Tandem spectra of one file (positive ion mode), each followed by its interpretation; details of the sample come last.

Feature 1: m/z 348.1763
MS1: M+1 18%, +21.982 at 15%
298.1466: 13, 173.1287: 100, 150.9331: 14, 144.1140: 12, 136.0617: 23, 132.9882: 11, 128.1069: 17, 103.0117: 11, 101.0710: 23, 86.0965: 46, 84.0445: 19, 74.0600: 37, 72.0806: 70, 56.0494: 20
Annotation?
Likely formula C14H25N3O7 ([M+H]+, ion C14H26N3O7+). (p = 0.98). RT 566 s. Collision energy 50.
Possible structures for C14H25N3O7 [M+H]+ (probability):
- Thr-Val-Glu, CC(C)C(NC(=O)C(N)C(C)O)C(=O)NC(CCC(=O)O)C(=O)O, p=0.38
- Val-Thr-Glu, CC(C)C(N)C(=O)NC(C(=O)NC(CCC(=O)O)C(=O)O)C(C)O, p=0.03
- something else, p=0.59
Peak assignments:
- 173.1287 = C8H17N2O2+
- 132.9882 = C2HN2O5+
- 128.1069 = C7H14NO+
- 101.0710 = C4H9N2O+
- 86.0965 = C5H12N+
- 84.0445 = C4H6NO+
- 74.0600 = C3H8NO+
- 72.0806 = C4H10N+
- 56.0494 = C3H6N+

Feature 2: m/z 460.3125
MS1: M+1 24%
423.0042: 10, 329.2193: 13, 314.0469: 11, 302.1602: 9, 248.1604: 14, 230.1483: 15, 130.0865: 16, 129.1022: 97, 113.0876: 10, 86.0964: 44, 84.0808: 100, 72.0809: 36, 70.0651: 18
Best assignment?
Likely formula C21H41N5O6 ([M+H]+, ion C21H42N5O6+). Likely class: Polypeptides. (p = 0.98). RT 566 s. Collision energy 50.
Peak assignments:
- 302.1602 = C14H24NO6+
- 248.1604 = C10H22N3O4+
- 130.0865 = C6H12NO2+
- 129.1022 = C6H13N2O+
- 86.0964 = C5H12N+
- 84.0808 = C5H10N+
- 72.0809 = C4H10N+
- 70.0651 = C4H8N+

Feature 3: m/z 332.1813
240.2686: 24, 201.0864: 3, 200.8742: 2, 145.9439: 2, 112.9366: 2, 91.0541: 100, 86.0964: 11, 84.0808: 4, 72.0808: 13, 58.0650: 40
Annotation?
Likely formula C14H25N3O6 ([M+H]+, ion C14H26N3O6+). Likely class: Polypeptides. (p = 0.95). RT 566 s. Collision energy 50.
Possible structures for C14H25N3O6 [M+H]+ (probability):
- Ile-Ala-Glu, CCC(C)C(N)C(=O)NC(C)C(=O)NC(CCC(=O)O)C(=O)O, p=0.27
- Ala-Ile-Glu, CCC(C)C(NC(=O)C(C)N)C(=O)NC(CCC(=O)O)C(=O)O, p=0.13
- something else, p=0.60
Peak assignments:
- 91.0541 = C7H7+
- 86.0964 = C5H12N+
- 84.0808 = C5H10N+
- 72.0808 = C4H10N+
- 58.0650 = C3H8N+

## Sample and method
Acquired on: Thermo Orbitrap Exploris 240
Run type: pooled QC
Sample metadata: material: Bacterial cells
Title: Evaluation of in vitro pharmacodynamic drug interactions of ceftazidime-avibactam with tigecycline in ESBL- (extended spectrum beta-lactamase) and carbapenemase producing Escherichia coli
